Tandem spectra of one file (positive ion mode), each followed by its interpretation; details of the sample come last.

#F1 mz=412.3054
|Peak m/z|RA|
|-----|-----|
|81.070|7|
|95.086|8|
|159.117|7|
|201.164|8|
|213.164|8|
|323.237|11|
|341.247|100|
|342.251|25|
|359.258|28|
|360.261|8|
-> The ion is C23H42NO5+. Likely class: Steroids and steroid derivatives. RT 4.0 min.
Annotated peaks: 81.070: C6H9+; 95.086: C7H11+; 159.117: C12H15+; 201.164: C15H21+; 213.164: C16H21+; 323.237: C23H31O+ (H11NO4 lost); 341.247: C23H33O2+ (H9NO3 lost); 359.258: C23H35O3+ (2 H2O + NH3 lost)

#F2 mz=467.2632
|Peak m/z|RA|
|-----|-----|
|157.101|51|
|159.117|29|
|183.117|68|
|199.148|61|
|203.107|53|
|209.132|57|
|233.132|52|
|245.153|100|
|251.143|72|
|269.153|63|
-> Likely formula C25H38O8 ([M+H]+, ion C25H39O8+). RT 4.0 min.
Annotated peaks: 157.101: C12H13+; 159.117: C12H15+; 183.117: C14H15+; 199.148: C15H19+; 203.107: C13H15O2+; 209.132: C16H17+; 233.132: C18H17+; 245.153: C16H21O2+; 251.143: C18H19O+

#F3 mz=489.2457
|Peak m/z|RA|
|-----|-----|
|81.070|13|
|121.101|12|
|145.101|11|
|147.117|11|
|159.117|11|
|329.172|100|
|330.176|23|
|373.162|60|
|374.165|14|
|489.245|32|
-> Likely formula C25H38O8 ([M+Na]+, ion C25H38NaO8+). RT 4.0 min.
Annotated peaks: 81.070: C6H9+; 121.101: C9H13+; 145.101: C11H13+; 147.117: C11H15+; 159.117: C12H15+; 329.172: C18H26NaO4+; 373.162: C19H26NaO6+; 489.245: precursor

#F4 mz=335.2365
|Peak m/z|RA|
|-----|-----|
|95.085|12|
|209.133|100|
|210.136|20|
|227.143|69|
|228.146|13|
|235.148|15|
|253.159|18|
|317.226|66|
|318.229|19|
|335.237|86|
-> Ion formula probably C24H31O+. May be an in-source fragment. RT 4.0 min.
Annotated peaks: 95.085: C7H11+; 209.133: C16H17+; 227.143: C16H19O+; 235.148: C18H19+; 253.159: C18H21O+ (C6H10 lost); 317.226: C24H29+ (H2O lost); 335.237: precursor

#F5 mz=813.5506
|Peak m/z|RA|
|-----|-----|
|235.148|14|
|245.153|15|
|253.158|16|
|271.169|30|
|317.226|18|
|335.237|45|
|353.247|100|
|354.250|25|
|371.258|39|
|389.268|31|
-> The ion is C48H77O10+. Likely class: Steroids and steroid derivatives. RT 4.0 min.
Annotated peaks: 235.148: C18H19+; 245.153: C16H21O2+; 253.158: C18H21O+; 271.169: C18H23O2+; 317.226: C24H29+; 335.237: C24H31O+; 353.247: C24H33O2+; 371.258: C24H35O3+; 389.268: C24H37O4+

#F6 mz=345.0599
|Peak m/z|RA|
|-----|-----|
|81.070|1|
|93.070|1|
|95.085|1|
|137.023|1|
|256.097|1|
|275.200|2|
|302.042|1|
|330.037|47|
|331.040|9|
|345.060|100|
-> Likely formula C17H12O8 ([M+H]+, ion C17H13O8+). RT 4.0 min.
Annotated peaks: 330.037: C16H10O8+•; 345.060: precursor

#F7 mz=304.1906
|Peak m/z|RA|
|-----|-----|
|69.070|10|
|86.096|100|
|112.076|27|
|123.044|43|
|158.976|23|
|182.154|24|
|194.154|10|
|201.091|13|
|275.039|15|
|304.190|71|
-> The ion is C18H26NO3+. RT 4.1 min.
Annotated peaks: 69.070: C5H9+; 86.096: C5H12N+; 112.076: C6H10NO+; 123.044: C7H7O2+; 182.154: C11H20NO+; 194.154: C12H20NO+; 201.091: C13H13O2+; 304.190: precursor

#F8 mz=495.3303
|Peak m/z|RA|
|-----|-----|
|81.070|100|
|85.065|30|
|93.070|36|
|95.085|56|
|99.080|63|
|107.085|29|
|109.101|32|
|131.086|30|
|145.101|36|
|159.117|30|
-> The ion is C28H47O7+. RT 4.1 min.
Annotated peaks: 81.070: C6H9+; 85.065: C5H9O+; 93.070: C7H9+; 95.085: C7H11+; 99.080: C6H11O+; 107.085: C8H11+; 109.101: C8H13+; 131.086: C10H11+; 145.101: C11H13+; 159.117: C12H15+
Structure candidates for C28H46O7 [M+H]+, most likely first: Pladienolide A, CCC(O)C(C)C1OC1CC(C)C=CC=C(C)C1OC(=O)CC(O)CCC(C)(O)C(O)C=CC1C 0.10; CCC(O)C(C)C1OC1CC(C)C=CC=CC1OC(=O)C(C)C(O)CCC(C)(O)C(O)C=CC1C 0.07; CCC(O)C(C)C1OC1CC(C)(O)C=CC=C(C)C1OC(=O)CC(O)CCC(C)(O)CC=CC1C 0.04; CCC(O)C(C)C1OC1CC(C)C=CC=C(C)C1OC(=O)CC(O)CCC(C)(O)CCC(=O)C1C 0.03; none of these 0.76

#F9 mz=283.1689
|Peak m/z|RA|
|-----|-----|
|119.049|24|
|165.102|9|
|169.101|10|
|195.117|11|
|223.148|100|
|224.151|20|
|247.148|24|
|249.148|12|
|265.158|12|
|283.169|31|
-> The ion is C19H23O2+. RT 4.1 min.
Annotated peaks: 119.049: C8H7O+; 169.101: C13H13+; 195.117: C15H15+ (C4H8O2 lost); 223.148: C17H19+ (C2H4O2 lost); 247.148: C19H19+ (2 H2O lost); 265.158: C19H21O+ (H2O lost); 283.169: precursor

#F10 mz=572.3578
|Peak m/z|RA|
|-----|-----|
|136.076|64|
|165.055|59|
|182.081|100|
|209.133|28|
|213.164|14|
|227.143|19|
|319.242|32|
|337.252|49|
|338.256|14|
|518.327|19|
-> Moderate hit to Tyr-CA, CC(CCC(=O)NC(Cc1ccc(O)cc1)C(=O)O)C1CCC2C3C(O)CC4CC(O)CCC4(C)C3CC(O)C12C; C33H49NO7 as [M+H]+. The formula is firmer than the structure. Ambiguous: Tyr-aMCA (CC(CCC(=O)NC(Cc1ccc(O)cc1)C(=O)O)C1CCC2C3C(O)C(O)C4CC(O)CCC4(C)C3CCC12C) fits too. RT 4.1 min.
Annotated peaks: 136.076: C8H10NO+; 165.055: C9H9O3+; 182.081: C9H12NO3+; 209.133: C16H17+; 213.164: C16H21+; 227.143: C16H19O+; 319.242: C24H31+; 337.252: C24H33O+; 518.327: C33H44NO4+ (3 H2O lost)

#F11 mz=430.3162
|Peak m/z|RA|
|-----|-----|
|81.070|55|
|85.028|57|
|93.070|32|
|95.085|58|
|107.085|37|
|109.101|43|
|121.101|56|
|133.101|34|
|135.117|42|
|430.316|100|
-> acylcarnitine; CAR 16:1;O2; C23H43NO6; [M+H]+. RT 4.1 min.
Annotated peaks: 81.070: C6H9+; 85.028: C4H5O2+; 93.070: C7H9+; 95.085: C7H11+; 107.085: C8H11+; 109.101: C8H13+; 121.101: C9H13+; 133.101: C10H13+; 135.117: C10H15+; 430.316: precursor

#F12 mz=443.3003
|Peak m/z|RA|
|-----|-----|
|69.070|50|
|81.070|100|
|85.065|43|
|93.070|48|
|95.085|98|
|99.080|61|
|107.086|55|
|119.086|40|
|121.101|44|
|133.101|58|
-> The ion is C24H43O7+. This ion alone may not settle the call. RT 4.2 min.
Annotated peaks: 69.070: C5H9+; 81.070: C6H9+; 85.065: C5H9O+; 93.070: C7H9+; 95.085: C7H11+; 99.080: C6H11O+; 107.086: C8H11+; 119.086: C9H11+; 121.101: C9H13+; 133.101: C10H13+

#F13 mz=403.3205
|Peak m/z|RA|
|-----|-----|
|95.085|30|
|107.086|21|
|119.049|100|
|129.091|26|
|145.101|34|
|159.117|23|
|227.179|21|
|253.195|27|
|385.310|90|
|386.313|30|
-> The ion is C26H43O3+. Likely class: Steroids and steroid derivatives. RT 4.2 min.
Annotated peaks: 95.085: C7H11+; 107.086: C8H11+; 119.049: C8H7O+; 129.091: C7H13O2+; 145.101: C11H13+; 159.117: C12H15+; 227.179: C17H23+; 385.310: C26H41O2+ (H2O lost)

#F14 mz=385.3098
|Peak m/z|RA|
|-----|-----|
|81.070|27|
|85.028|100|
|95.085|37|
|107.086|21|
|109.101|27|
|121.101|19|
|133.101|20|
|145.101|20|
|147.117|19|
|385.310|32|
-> The ion is C26H41O2+. RT 4.2 min.
Annotated peaks: 81.070: C6H9+; 85.028: C4H5O2+; 95.085: C7H11+; 107.086: C8H11+; 109.101: C8H13+; 121.101: C9H13+; 133.101: C10H13+; 145.101: C11H13+; 147.117: C11H15+; 385.310: precursor

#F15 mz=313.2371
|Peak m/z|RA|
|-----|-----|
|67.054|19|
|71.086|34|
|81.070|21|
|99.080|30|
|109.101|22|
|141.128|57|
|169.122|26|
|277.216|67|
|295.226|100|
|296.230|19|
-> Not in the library, but it fragments like FA 18:2;O offset by +15.9949 = +O. Ion C18H33O4+, neutral C18H32O4. The formula is firmer than the structure. RT 4.2 min.
Annotated peaks: 67.054: C5H7+; 71.086: C5H11+; 81.070: C6H9+; 99.080: C6H11O+; 109.101: C8H13+; 169.122: C10H17O2+; 277.216: C18H29O2+ (2 H2O lost); 295.226: C18H31O3+ (H2O lost)

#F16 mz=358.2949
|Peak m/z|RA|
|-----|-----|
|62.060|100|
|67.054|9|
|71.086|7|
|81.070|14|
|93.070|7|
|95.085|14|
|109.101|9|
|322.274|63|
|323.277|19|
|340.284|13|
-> The ion is C20H40NO4+. Likely class: Organonitrogen compounds. RT 4.2 min.
Annotated peaks: 62.060: C2H8NO+; 67.054: C5H7+; 71.086: C5H11+; 81.070: C6H9+; 93.070: C7H9+; 95.085: C7H11+; 109.101: C8H13+; 322.274: C20H36NO2+ (2 H2O lost); 340.284: C20H38NO3+ (H2O lost)

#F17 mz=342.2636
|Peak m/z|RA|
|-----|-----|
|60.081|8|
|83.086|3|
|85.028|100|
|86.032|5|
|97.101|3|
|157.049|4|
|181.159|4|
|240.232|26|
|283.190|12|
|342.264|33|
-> Level 3: CAR 12:1 | C19H35NO4 | [M+H]+. Double-bond position and branching are not determined. RT 4.2 min.
Annotated peaks: 60.081: C3H10N+; 85.028: C4H5O2+; 157.049: C7H9O4+; 181.159: C12H21O+; 240.232: C15H30NO+; 283.190: C16H27O4+ (C3H9N lost); 342.264: precursor

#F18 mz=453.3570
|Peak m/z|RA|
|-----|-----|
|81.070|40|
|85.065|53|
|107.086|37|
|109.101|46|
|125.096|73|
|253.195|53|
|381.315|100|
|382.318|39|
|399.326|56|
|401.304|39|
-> C27H48O5, [M+H]+: 5beta-Bufol or an isomer (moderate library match). CC(CCCC(C)(O)CO)C1CCC2C3C(O)CC4CC(O)CCC4(C)C3CC(O)C12C The spectrum does not separate it from CC(CO)C(O)CCC(C)C1CCC2C3C(O)CC4CC(O)CCC4(C)C3CC(O)C12C. RT 4.2 min.
Annotated peaks: 107.086: C8H11+; 109.101: C8H13+; 381.315: C27H41O+ (H8O4 lost); 399.326: C27H43O2+ (3 H2O lost)

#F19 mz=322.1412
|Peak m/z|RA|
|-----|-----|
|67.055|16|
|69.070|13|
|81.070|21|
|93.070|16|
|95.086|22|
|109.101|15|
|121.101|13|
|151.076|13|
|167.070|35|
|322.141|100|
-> Likely formula C18H21NO3 ([M+Na]+, ion C18H21NNaO3+). This ion alone may not settle the call. RT 4.2 min.
Annotated peaks: 67.055: C5H7+; 69.070: C5H9+; 81.070: C6H9+; 93.070: C7H9+; 95.086: C7H11+; 109.101: C8H13+; 121.101: C9H13+; 151.076: C9H11O2+; 167.070: C9H11O3+; 322.141: precursor

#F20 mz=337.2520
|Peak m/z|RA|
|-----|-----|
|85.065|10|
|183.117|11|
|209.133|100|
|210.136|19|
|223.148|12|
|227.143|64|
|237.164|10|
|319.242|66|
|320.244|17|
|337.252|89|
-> Ion formula probably C24H33O+. RT 4.3 min.
Annotated peaks: 85.065: C5H9O+; 183.117: C14H15+; 209.133: C16H17+; 223.148: C17H19+; 227.143: C16H19O+; 237.164: C18H21+; 319.242: C24H31+ (H2O lost); 337.252: precursor

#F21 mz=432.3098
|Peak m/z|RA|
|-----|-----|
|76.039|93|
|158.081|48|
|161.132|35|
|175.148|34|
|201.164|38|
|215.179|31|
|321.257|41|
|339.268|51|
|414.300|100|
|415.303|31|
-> The ion is C26H42NO4+. Likely class: Steroids and steroid derivatives. RT 4.4 min.
Annotated peaks: 76.039: C2H6NO2+; 158.081: C7H12NO3+; 161.132: C12H17+; 175.148: C13H19+; 201.164: C15H21+; 215.179: C16H23+; 321.257: C24H33+; 339.268: C24H35O+ (C2H7NO3 lost); 414.300: C26H40NO3+ (H2O lost)

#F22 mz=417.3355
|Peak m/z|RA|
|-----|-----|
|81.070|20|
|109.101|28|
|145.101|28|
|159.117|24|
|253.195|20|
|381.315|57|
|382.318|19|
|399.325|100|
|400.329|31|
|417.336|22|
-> The ion is C27H45O3+. Likely class: Steroids and steroid derivatives. RT 4.4 min.
Annotated peaks: 81.070: C6H9+; 109.101: C8H13+; 145.101: C11H13+; 159.117: C12H15+; 381.315: C27H41O+ (2 H2O lost); 399.325: C27H43O2+ (H2O lost); 417.336: precursor

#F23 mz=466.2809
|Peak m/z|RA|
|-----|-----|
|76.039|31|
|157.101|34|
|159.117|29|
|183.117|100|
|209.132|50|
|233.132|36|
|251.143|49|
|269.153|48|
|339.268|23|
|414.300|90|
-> The ion is C25H40NO7+. RT 4.4 min.
Annotated peaks: 157.101: C12H13+; 159.117: C12H15+; 183.117: C14H15+; 209.132: C16H17+; 233.132: C18H17+; 251.143: C18H19O+; 339.268: C24H35O+

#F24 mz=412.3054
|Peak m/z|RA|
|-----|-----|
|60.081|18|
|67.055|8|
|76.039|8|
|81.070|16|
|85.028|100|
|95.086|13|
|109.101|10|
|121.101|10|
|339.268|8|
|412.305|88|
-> Fragments are those of a acylcarnitine. Mass fits CAR 16:2;O, C23H41NO5, as [M+H]+. RT 4.4 min.
Annotated peaks: 60.081: C3H10N+; 67.055: C5H7+; 76.039: C2H6NO2+; 81.070: C6H9+; 85.028: C4H5O2+; 95.086: C7H11+; 109.101: C8H13+; 121.101: C9H13+; 412.305: precursor

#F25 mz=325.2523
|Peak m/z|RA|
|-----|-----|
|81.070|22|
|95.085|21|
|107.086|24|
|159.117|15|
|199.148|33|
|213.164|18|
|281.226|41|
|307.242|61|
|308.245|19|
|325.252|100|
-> The ion is C23H33O+. RT 4.4 min.
Annotated peaks: 81.070: C6H9+; 95.085: C7H11+; 107.086: C8H11+; 159.117: C12H15+; 199.148: C15H19+; 213.164: C16H21+; 281.226: C21H29+ (C2H4O lost); 307.242: C23H31+ (H2O lost); 325.252: precursor

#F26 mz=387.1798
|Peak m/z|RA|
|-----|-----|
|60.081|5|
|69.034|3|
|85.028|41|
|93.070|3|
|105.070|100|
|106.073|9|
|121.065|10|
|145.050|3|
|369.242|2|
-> Ion formula probably C22H27O6+. RT 4.4 min.
Annotated peaks: 85.028: C4H5O2+; 105.070: C8H9+; 121.065: C8H9O+

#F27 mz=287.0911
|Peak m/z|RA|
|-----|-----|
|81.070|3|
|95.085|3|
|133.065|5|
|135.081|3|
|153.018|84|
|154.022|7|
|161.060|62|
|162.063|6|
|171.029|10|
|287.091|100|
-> Neutral formula C16H14O5 ([M+H]+); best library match isosakuranetin, SMILES COc1ccc(C2CC(=O)c3c(O)cc(O)cc3O2)cc1. Class: Phenylpropanoids and polyketides > Flavonoids. RT 4.4 min.
Annotated peaks: 133.065: C9H9O+; 135.081: C9H11O+; 153.018: C7H5O4+; 161.060: C10H9O2+; 171.029: C7H7O5+; 287.091: precursor

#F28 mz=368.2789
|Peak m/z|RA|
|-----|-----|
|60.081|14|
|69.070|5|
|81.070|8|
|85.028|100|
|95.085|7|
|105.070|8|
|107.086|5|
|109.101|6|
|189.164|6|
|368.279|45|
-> The ion is C21H38NO4+. Likely class: Fatty Acyls. RT 4.5 min.
Annotated peaks: 60.081: C3H10N+; 69.070: C5H9+; 81.070: C6H9+; 85.028: C4H5O2+; 95.085: C7H11+; 105.070: C8H9+; 107.086: C8H11+; 109.101: C8H13+; 189.164: C14H21+; 368.279: precursor

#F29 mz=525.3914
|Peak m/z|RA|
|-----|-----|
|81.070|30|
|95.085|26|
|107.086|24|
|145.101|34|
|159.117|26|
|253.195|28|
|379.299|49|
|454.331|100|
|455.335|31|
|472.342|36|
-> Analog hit: trihydroxycholestanoic acid | CC(CCCC(C)C1CCC2C3C(O)CC4CC(O)CCC4(C)C3CC(O)C12C)C(=O)O | [M+NH4]+ | delta +57.0215 | +C2H3NO. Ion C29H53N2O6+, neutral C29H49NO6. Treat the relationship as a lead only. RT 4.5 min.
Annotated peaks: 81.070: C6H9+; 95.085: C7H11+; 107.086: C8H11+; 145.101: C11H13+; 159.117: C12H15+; 253.195: C19H25+; 379.299: C27H39O+; 454.331: C29H44NO3+ (H9NO3 lost); 472.342: C29H46NO4+ (2 H2O + NH3 lost)

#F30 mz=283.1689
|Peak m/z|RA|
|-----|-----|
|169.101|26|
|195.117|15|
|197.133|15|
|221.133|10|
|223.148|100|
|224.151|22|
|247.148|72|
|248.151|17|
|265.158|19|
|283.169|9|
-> The ion is C19H23O2+. RT 4.5 min.
Annotated peaks: 169.101: C13H13+; 195.117: C15H15+ (C4H8O2 lost); 197.133: C15H17+ (C4H6O2 lost); 221.133: C17H17+ (C2H6O2 lost); 223.148: C17H19+ (C2H4O2 lost); 247.148: C19H19+ (2 H2O lost); 265.158: C19H21O+ (H2O lost); 283.169: precursor

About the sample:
Sample origin: Homo sapiens
Mass spectrometer: Q Exactive
Method: positive mode, Q Exactive
Clinical group: schizophrenia
Material: stool
Project: Schizophrenia and aging study
Repository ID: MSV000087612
